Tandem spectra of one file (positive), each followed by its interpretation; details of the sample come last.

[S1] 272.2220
81.070,7.87 <C6H9+>
83.086,6.98 <C6H11+>
86.061,3.04
93.070,4.83 <C7H9+>
95.087,8.71
97.102,6.14 <C7H13+>
99.082,3.26
107.086,5.33 <C8H11+>
109.101,5.13 <C8H13+>
114.093,3.45
121.101,14.36
125.096,4.20 <C8H13O+>
133.103,3.68
139.113,3.23
149.097,4.62 <C10H13O+>
172.076,6.29
174.130,6.26
184.170,20.09 <C11H22NO+ (C4H8O2 lost)>
212.164,100.00 <C12H22NO2+ (C3H8O lost)>
213.167,17.88
214.162,5.45
254.247,12.20
Result: Composition C15H30NO3+; not identified further. Estimated probability 0.99. RT 4.9 min.

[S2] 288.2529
81.070,5.02 <C6H9+>
88.076,51.32 <C4H10NO+>
95.086,6.38 <C7H11+>
105.070,3.43
106.087,100.00 <C4H12NO2+>
107.090,3.13
109.102,3.81 <C8H13+>
119.086,3.53
121.101,3.57
133.101,3.12
145.101,2.97
159.117,3.13
161.133,2.91
174.127,5.55
177.127,2.91
227.200,22.73 <C14H27O2+ (C2H7NO lost)>
228.204,4.41
243.210,3.58
262.133,9.00
270.242,3.33 <C16H32NO2+ (H2O lost)>
271.171,2.89
288.252,16.20 <precursor>
Result: [M+H]+ of C16H33NO3. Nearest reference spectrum Lauryl diethanolamide, CCCCCCCCCCCC(=O)N(CCO)CCO; the fit is partial, so an isomer is as likely. Branching and double-bond position are not determined by this spectrum. RT 4.9 min.

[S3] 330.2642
79.055,20.26 <C6H7+>
81.070,60.30 <C6H9+>
83.086,23.82 <C6H11+>
93.070,42.85 <C7H9+>
95.086,43.92 <C7H11+>
97.102,21.95 <C7H13+>
105.070,17.88 <C8H9+>
107.086,26.68 <C8H11+>
109.101,44.58 <C8H13+>
119.086,17.69 <C9H11+>
121.101,32.28
123.117,20.36 <C9H15+>
133.101,18.41 <C10H13+>
135.117,21.59 <C10H15+>
139.112,28.15 <C9H15O+>
147.117,18.99 <C11H15+>
173.119,30.05 <C12H15N+•>
268.263,100.00 <C17H34NO+ (CH2O3 lost)>
269.267,42.80
277.216,42.33 <C18H29O2+ (2 H2O + NH3 lost)>
295.228,20.63 <C18H31O3+ (H2O + NH3 lost)>
313.223,19.81
Result: Composition C18H36NO4+; not identified further. Estimated probability 1.00. RT 4.9 min.

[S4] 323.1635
81.070,14.37 <C6H9+>
95.086,15.99 <C7H11+>
99.081,13.37 <C6H11O+>
105.070,14.07 <C8H9+>
107.049,40.92 <C7H7O+>
123.081,10.82 <C8H11O+>
123.117,13.51 <C9H15+>
133.065,48.97 <C9H9O+>
147.080,16.59 <C10H11O+>
151.075,58.06 <C9H11O2+>
155.031,17.90
161.060,25.88 <C10H9O2+>
176.083,100.00 <C11H12O2+•>
177.090,36.96 <C11H13O2+>
185.096,20.54 <C13H13O+>
189.091,11.47 <C12H13O2+>
219.174,17.11
230.130,11.71 <C15H18O2+•>
277.141,11.65
277.216,13.55
305.211,17.55
323.165,82.03 <precursor>
Result: Formula only (level 4): ion C21H23O3+; adduct uncertain. RT 5.0 min.

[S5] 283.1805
81.070,2.33 <C6H9+>
83.086,1.50
92.050,5.06 <C6H6N+>
93.058,2.33
93.070,1.61
95.086,2.82 <C7H11+>
107.061,2.38 <C6H7N2+>
107.086,1.40
109.101,2.33 <C8H13+>
119.086,1.36
121.101,1.54
167.106,1.39
168.081,2.56 <C12H10N+>
184.099,4.44
185.107,11.35 <C12H13N2+ (C6H10O lost)>
186.091,3.80 <C12H12NO+ (C6H11N lost)>
186.110,1.59
209.107,2.05
226.109,6.29 <C14H14N2O+•>
227.118,53.71 <C14H15N2O+ (C4H8 lost)>
228.121,10.11
283.180,100.00 <precursor>
Result: C18H23N2O+; most likely C18H22N2O as [M+H]+. No structure assigned. Estimated probability 0.96. RT 5.0 min.

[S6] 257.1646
76.040,4.87
81.070,1.62
83.086,1.16
85.102,4.19 <C6H13+>
95.086,2.54
109.101,1.61
173.071,100.00 <C10H9N2O+ (C6H12 lost)>
174.074,13.26
193.122,1.34
257.165,43.19 <precursor>
Result: Tentative composition C16H21N2O+. Estimated probability 0.75. RT 5.0 min.

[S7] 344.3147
81.070,7.76 <C6H9+>
83.086,9.15 <C6H11+>
93.070,3.47
95.086,9.45 <C7H11+>
97.102,7.71 <C7H13+>
105.034,8.75
107.086,3.83
109.101,6.79 <C8H13+>
111.118,3.26
119.086,3.58
121.101,5.33
125.096,2.58
135.117,4.15 <C10H15+>
149.060,23.06
149.134,2.68
163.075,3.02
280.263,2.93
308.294,9.39 <C20H38NO+ (2 H2O lost)>
309.284,9.61
310.288,3.24
326.305,100.00 <C20H40NO2+ (H2O lost)>
327.308,28.52
Result: Composition C20H42NO3+; not identified further. Estimated probability 0.99. RT 5.1 min.

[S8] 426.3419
83.086,2.52
85.102,18.80 <C6H13+>
87.045,2.78
89.060,100.00 <C4H9O2+>
90.063,4.99
93.070,3.14
95.086,1.98
107.071,2.33
117.091,2.88
127.148,3.03
133.086,51.07 <C6H13O3+>
134.089,3.68
171.174,3.78
177.112,16.22 <C8H17O4+>
195.122,2.34
215.200,9.31 <C13H27O2+>
239.148,2.39
259.227,4.07
283.175,14.64 <C12H27O7+>
284.178,2.35
409.315,20.15 <C21H45O7+ (NH3 lost)>
410.319,6.08
Result: C21H48NO7+; most likely C21H44O7 as [M+NH4]+. No structure assigned. Estimated probability 0.99. RT 5.1 min.
Structure candidates for C21H44O7 [M+NH4]+, most likely first: 0.49 CCCCCCCCCOCCOCCOCCOCCOCCOCCO; 0.51 other

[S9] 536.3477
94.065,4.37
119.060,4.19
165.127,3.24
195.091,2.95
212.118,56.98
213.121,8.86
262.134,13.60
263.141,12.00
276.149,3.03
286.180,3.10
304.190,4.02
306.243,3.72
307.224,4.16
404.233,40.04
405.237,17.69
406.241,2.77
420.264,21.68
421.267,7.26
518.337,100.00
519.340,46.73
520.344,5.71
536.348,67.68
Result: Not annotated. RT 5.1 min.

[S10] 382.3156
81.070,3.16
85.102,20.78 <C6H13+>
89.060,100.00 <C4H9O2+>
90.063,5.21
95.086,4.28 <C7H11+>
109.101,5.23 <C8H13+>
127.148,3.52
133.086,54.49 <C6H13O3+>
134.089,4.61
136.021,3.51
151.096,4.66 <C6H15O4+>
177.112,10.60 <C8H17O4+>
184.099,3.58
185.083,4.41
195.123,3.43
215.200,7.32
239.149,22.25 <C10H23O6+>
240.152,2.94
242.092,3.09
283.169,3.23
365.289,28.69 <C19H41O6+ (NH3 lost)>
366.293,8.59
Result: C19H44NO6+; most likely C19H40O6 as [M+NH4]+. No structure assigned. Estimated probability 0.97. RT 5.1 min.
Structure candidates for C19H40O6 [M+NH4]+, most likely first: 0.30 3,6,9,12,15-Pentaoxatetracosan-1-ol, CCCCCCCCCOCCOCCOCCOCCOCCO; 0.05 CC(C)CCCCCCOCCOCCOCCOCCOCCO; 0.03 CCCCCC(C)CCOCCOCCOCCOCCOCCO; 0.62 other

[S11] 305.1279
81.070,2.69
94.066,5.26 <C6H8N+>
95.086,3.05
118.065,8.92 <C8H8N+>
121.101,2.88
144.044,5.65 <C9H6NO+>
146.060,2.87 <C9H8NO+>
160.076,6.81 <C10H10NO+>
166.065,2.95 <C12H8N+>
170.060,3.48 <C11H8NO+>
184.076,24.41 <C12H10NO+>
185.079,3.53
188.071,6.90 <C11H10NO2+>
212.070,45.19 <C13H10NO2+ (C6H7N lost)>
213.075,10.39
259.123,3.12
277.133,37.38 <C18H17N2O+ (CO lost)>
278.136,9.39
287.117,16.66 <C19H15N2O+ (H2O lost)>
288.126,8.86 <C19H16N2O+•>
290.105,4.29
305.128,100.00 <precursor>
Result: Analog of DTPD-Q (Cc1ccccc1NC1=CC(=O)C(Nc2ccccc2C)=CC1=O); mass difference -14.0157, -CH2. That gives C19H16N2O2 ([M+H]+). The link is tentative. RT 5.1 min.

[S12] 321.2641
81.071,10.31
85.102,20.67 <C6H13+>
89.060,100.00
93.070,8.00 <C7H9+>
95.087,12.24
107.071,6.70 <C4H11O3+>
107.086,10.10 <C8H11+>
109.065,8.62 <C7H9O+>
109.103,8.16
119.086,6.62 <C9H11+>
121.103,9.36
133.086,35.25
133.103,6.03
147.117,6.76 <C11H15+>
165.127,8.29 <C11H17O+>
174.130,6.21
177.115,6.52
195.123,20.06 <C8H19O5+>
199.172,9.01
287.205,6.21
289.221,7.31
305.211,17.42
Result: C17H37O5+; most likely C17H36O5 as [M+H]+. No structure assigned. Likely class: Organooxygen compounds. Estimated probability 0.96. RT 5.1 min.
Structure candidates for C17H36O5 [M+H]+, most likely first: 0.19 2-[2-[2-(2-nonoxyethoxy)ethoxy]ethoxy]ethanol, CCCCCCCCCOCCOCCOCCOCCO; 0.81 other

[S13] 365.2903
81.070,9.03 <C6H9+>
85.102,22.07 <C6H13+>
89.060,100.00 <C4H9O2+>
93.070,6.20 <C7H9+>
95.086,12.23 <C7H11+>
99.044,6.33 <C5H7O2+>
99.082,6.00
107.086,8.00 <C8H11+>
109.102,9.66 <C8H13+>
119.086,8.03 <C9H11+>
121.103,7.26
123.081,5.63 <C8H11O+>
133.086,46.63 <C6H13O3+>
135.117,5.85 <C10H15+>
177.114,7.32
189.091,7.65
199.169,82.37 <C12H23O2+>
200.176,7.64
231.138,7.02
239.148,9.05 <C10H23O6+>
338.247,10.91
365.292,7.55 <precursor>
Result: C19H41O6+; most likely C19H40O6 as [M+H]+. No structure assigned. Likely class: Organooxygen compounds. Estimated probability 0.95. RT 5.1 min.
Structure candidates for C19H40O6 [M+H]+, most likely first: 0.37 3,6,9,12,15-Pentaoxatetracosan-1-ol, CCCCCCCCCOCCOCCOCCOCCOCCO; 0.06 CCCCCC(C)CCOCCOCCOCCOCCOCCO; 0.57 other

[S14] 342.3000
81.070,7.36 <C6H9+>
83.086,7.37 <C6H11+>
88.076,5.33 <C4H10NO+>
93.070,2.33
95.086,9.23 <C7H11+>
97.102,7.18 <C7H13+>
99.081,2.40
107.086,2.97
109.101,6.34 <C8H13+>
111.117,2.97
121.101,4.10
123.117,3.09
135.117,2.76
163.075,2.29
165.127,4.13 <C11H17O+>
280.263,2.64
296.258,2.79
298.274,3.14
324.289,100.00 <C20H38NO2+ (H2O lost)>
325.297,24.06
326.306,17.69
342.300,24.49 <precursor>
Result: Composition C20H40NO3+; not identified further. Estimated probability 1.00. RT 5.2 min.

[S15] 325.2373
81.070,14.66 <C6H9+>
93.070,7.78 <C7H9+>
95.086,15.11 <C7H11+>
99.081,20.45 <C6H11O+>
105.070,6.54 <C8H9+>
107.086,7.99 <C8H11+>
109.065,13.94 <C7H9O+>
109.101,7.65 <C8H13+>
119.086,7.20 <C9H11+>
121.101,7.31
139.112,7.09 <C9H15O+>
165.127,71.63 <C11H17O+>
166.131,10.46
177.127,7.04 <C12H17O+>
181.158,16.37 <C12H21O+>
251.164,8.37 <C15H23O3+ (C4H10O lost)>
261.221,21.81 <C18H29O+ (CH2O2 + H2O lost)>
279.231,7.28 <C18H31O2+ (CH2O2 lost)>
289.216,47.27 <C19H29O2+ (2 H2O lost)>
290.219,13.82
307.226,100.00 <C19H31O3+ (H2O lost)>
308.230,26.90
Result: C19H33O4+; most likely C19H32O4 as [M+H]+. No structure assigned. Estimated probability 0.94. RT 5.2 min.

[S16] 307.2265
81.070,9.01 <C6H9+>
85.102,8.67 <C6H13+>
89.060,17.41
93.070,6.88 <C7H9+>
95.086,11.34 <C7H11+>
99.081,7.76 <C6H11O+>
107.086,7.90 <C8H11+>
109.065,19.52 <C7H9O+>
119.086,6.92 <C9H11+>
133.086,6.03
141.029,10.48
151.096,19.92
165.127,100.00 <C11H17O+>
166.131,14.21
193.122,11.40 <C12H17O2+>
223.107,9.41
251.164,8.18 <C15H23O3+ (C4H8 lost)>
261.221,8.36 <C18H29O+ (CH2O2 lost)>
289.216,29.69 <C19H29O2+ (H2O lost)>
290.218,9.25
291.253,6.46
307.227,65.43 <precursor>
Result: Composition C19H31O3+; not identified further. Estimated probability 1.00. Possibly an in-source product of S15. RT 5.2 min.

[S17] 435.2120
81.070,3.60
93.070,2.97
95.086,4.28 <C7H11+>
97.102,1.98
105.070,2.01
107.086,3.29
109.101,3.77
115.076,31.84 <C6H11O2+>
116.079,2.29
119.086,2.47
121.101,2.30
125.096,2.35
141.089,2.02
146.982,32.86 <C2H5NaO4P+>
151.075,2.69
203.044,7.57 <C6H13NaO4P+>
221.055,14.50 <C6H15NaO5P+>
231.138,3.75
321.143,100.00 <C12H27NaO6P+>
322.147,15.66
401.231,2.76
435.212,6.95 <precursor>
Result: C18H37NaO8P+; most likely C18H37O8P as [M+Na]+. No structure assigned. Likely class: Organic phosphoric acids and derivatives. Estimated probability 0.94. RT 5.2 min.
Structure candidates for C18H37O8P [M+Na]+, most likely first: 0.11 bis(2-butoxyethyl) 2-(4-oxobutoxy)ethyl phosphate, CCCCOCCOP(=O)(OCCOCCCC)OCCOCCCC=O; 0.08 CCCCOCCOP(=O)(OCCOCCCC)OCCOC(=O)CCC (in silico); 0.03 CCCCOCCOP(=O)(OCCOCCCC)OCCOC(=O)C(C)C (in silico); 0.78 other

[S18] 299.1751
81.070,1.20 <C6H9+>
83.086,1.31 <C6H11+>
85.102,1.15 <C6H13+>
94.066,1.87 <C6H8N+>
95.086,1.18 <C7H11+>
100.112,4.46 <C6H14N+>
170.060,1.06
187.086,12.27 <C11H11N2O+>
188.090,1.77
200.070,4.18 <C12H10NO2+ (C6H13N lost)>
201.077,1.76
215.081,29.88 <C12H11N2O2+ (C6H12 lost)>
216.085,5.94
241.097,13.48 <C14H13N2O2+ from *C(C)NC1=CC(=O)C(Nc2ccccc2)=CC1=O>
242.100,2.13
243.113,5.86 <C14H15N2O2+ from *C(C)NC1=CC(=O)C(Nc2ccccc2)=CC1=O>
244.116,1.07
256.120,10.97 <C15H16N2O2+•>
257.125,3.72
282.279,17.53
283.282,1.29
299.175,100.00 <precursor>
Result: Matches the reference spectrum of 6PPD-quinone. Formula C18H22N2O2, ion [M+H]+, structure CC(C)CC(C)NC1=CC(=O)C(Nc2ccccc2)=CC1=O. RT 5.2 min.

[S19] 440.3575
83.086,3.97
85.102,24.38 <C6H13+>
87.045,2.73
89.060,100.00 <C4H9O2+>
90.063,5.66
95.086,1.85
99.117,2.25
107.071,2.37
117.091,3.06
133.086,52.15 <C6H13O3+>
134.089,4.14
141.164,2.96
177.112,15.91 <C8H17O4+>
185.190,2.81
195.122,2.62
229.216,7.74 <C14H29O2+>
239.148,2.61
273.242,3.06
283.174,18.68 <C12H27O7+>
284.177,2.95
423.331,18.20 <C22H47O7+ (NH3 lost)>
424.335,5.65
Result: C22H50NO7+; most likely C22H46O7 as [M+NH4]+. No structure assigned. Likely class: Organooxygen compounds. Estimated probability 1.00. RT 5.2 min.
Structure candidates for C22H46O7 [M+NH4]+, most likely first: 0.45 CCCCCCCCCCOCCOCCOCCOCCOCCOCCO; 0.06 CC(C)CCCCCCCOCCOCCOCCOCCOCCOCCO; 0.49 other

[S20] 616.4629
83.086,3.20 <C6H11+>
85.102,22.83 <C6H13+>
87.045,7.54 <C4H7O2+>
89.060,100.00 <C4H9O2+>
90.063,4.71
99.117,2.63 <C7H15+>
111.044,1.94
117.091,7.69 <C6H13O2+>
129.055,1.87
131.070,2.57 <C6H11O3+>
133.086,51.03 <C6H13O3+>
134.089,3.64
141.164,3.78
177.112,17.35 <C8H17O4+>
185.190,3.13 <C12H25O+>
201.112,3.38
221.138,3.25 <C10H21O5+>
229.216,7.26 <C14H29O2+>
273.242,5.14 <C16H33O3+>
599.436,5.35 <C30H63O11+ (NH3 lost)>
600.441,2.16
616.465,2.56 <precursor>
Result: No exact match. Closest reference: Polidocanol, CCCCCCCCCCCCOCCOCCOCCOCCOCCOCCOCCOCCOCCO ([M+NH4]+ 600.4681), shifted by +15.9949 (+O). Formula C30H62O11, [M+NH4]+. Suggests an extra oxygen (hydroxylated or oxidized form). The link is tentative. RT 5.2 min.

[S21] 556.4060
81.070,1.08
83.086,1.25
85.102,4.19 <C6H13+>
87.045,1.74
89.060,25.76 <C4H9O2+>
90.063,2.14
93.070,1.10
95.086,1.12
107.086,1.16
109.102,1.72
117.091,1.39
125.096,1.35
127.112,1.07
133.086,12.68 <C6H13O3+>
134.089,1.52
171.138,100.00 <C10H19O2+>
172.141,12.54
177.112,3.59
227.127,1.10
497.332,1.81
556.403,2.84 <precursor>
Result: C27H58NO10+; most likely C27H54O10 as [M+NH4]+. No structure assigned. Likely class: Fatty Acyls. Estimated probability 0.96. RT 5.2 min.
Structure candidates for C27H54O10 [M+NH4]+, most likely first: 0.43 CCCCCCCC(=O)OCCOCCOCCOCCOCCOCCOCCOCCOC(C)C; 0.57 other

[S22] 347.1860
81.070,1.27
83.086,1.17
93.070,1.25
95.050,1.07
95.086,1.82
99.081,1.13
104.050,1.61
107.086,1.17
109.101,1.39
119.060,8.96 <C7H7N2+>
119.085,1.15
121.101,1.08
174.128,1.88
183.092,1.56
194.143,1.07
195.091,2.52
265.108,100.00 <C15H13N4O+ (C6H10 lost)>
266.111,20.42
347.186,75.49 <precursor>
Result: C21H23N4O+; most likely C21H22N4O as [M+H]+. No structure assigned. Estimated probability 0.90. RT 5.2 min.

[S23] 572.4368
83.086,3.80 <C6H11+>
85.102,24.07 <C6H13+>
87.045,6.81 <C4H7O2+>
89.060,100.00 <C4H9O2+>
90.063,4.58
97.102,2.38 <C7H13+>
99.117,3.08 <C7H15+>
117.091,7.42 <C6H13O2+>
131.070,2.16 <C6H11O3+>
133.086,55.22 <C6H13O3+>
134.089,3.78
141.164,4.56 <C10H21+>
177.112,18.93 <C8H17O4+>
185.190,4.35 <C12H25O+>
221.138,3.70 <C10H21O5+>
227.127,2.26
229.216,7.68 <C14H29O2+>
273.242,5.72 <C16H33O3+>
415.254,3.25 <C18H39O10+>
555.410,7.07 <C28H59O10+ (NH3 lost)>
556.415,2.91
572.439,2.52 <precursor>
Result: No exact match. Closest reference: Polidocanol, CCCCCCCCCCCCOCCOCCOCCOCCOCCOCCOCCOCCOCCO ([M+NH4]+ 600.4681), shifted by -28.0313 (-C2H4). That gives C28H58O10 ([M+NH4]+). Likely change: C2H4 fewer (chain two carbons shorter). The link is tentative. RT 5.2 min.

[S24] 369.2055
107.049,1.34
135.044,1.69
158.096,2.51
163.112,1.35
175.075,9.15 <C11H11O2+>
176.079,1.27
179.106,45.70 <C11H15O2+>
180.110,6.68
191.106,100.00 <C12H15O2+>
192.110,15.52
369.206,29.98 <precursor>
Result: Composition C23H29O4+; not identified further. Estimated probability 0.99. RT 5.2 min.

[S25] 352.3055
81.070,3.28
83.086,3.97
85.102,22.24 <C6H13+>
89.060,100.00
90.063,5.02
95.086,3.61
107.071,7.32 <C4H11O3+>
109.101,2.92
133.086,43.07
134.089,3.53
151.096,6.29 <C6H15O4+>
177.112,10.42
182.117,4.35
195.123,39.70 <C8H19O5+>
196.126,4.55
200.128,4.93
229.216,4.57
242.139,2.42
289.216,3.37
312.253,4.08
335.280,37.21 <C18H39O5+ (NH3 lost)>
336.284,12.70
Result: C18H42NO5+; most likely C18H38O5 as [M+NH4]+. No structure assigned. Likely class: Organooxygen compounds. Estimated probability 0.97. RT 5.3 min.
Structure candidates for C18H38O5 [M+NH4]+, most likely first: 0.37 2-[2-[2-(2-decoxyethoxy)ethoxy]ethoxy]ethanol, CCCCCCCCCCOCCOCCOCCOCCO; 0.05 2-[2-[2-[2-(8-methylnonoxy)ethoxy]ethoxy]ethoxy]ethanol, CC(C)CCCCCCCOCCOCCOCCOCCO; 0.58 other

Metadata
Study organism: Bike
Instrument: Q Exactive
Study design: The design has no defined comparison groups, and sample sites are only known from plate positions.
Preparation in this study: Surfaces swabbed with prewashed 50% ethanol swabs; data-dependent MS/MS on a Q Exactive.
Material: swab of bike, helmet or lock surface
Setting: bike and helmet surfaces
Extract: 50% ethanol swab
Title: Wide MS Course Human Habitat Group 1
MassIVE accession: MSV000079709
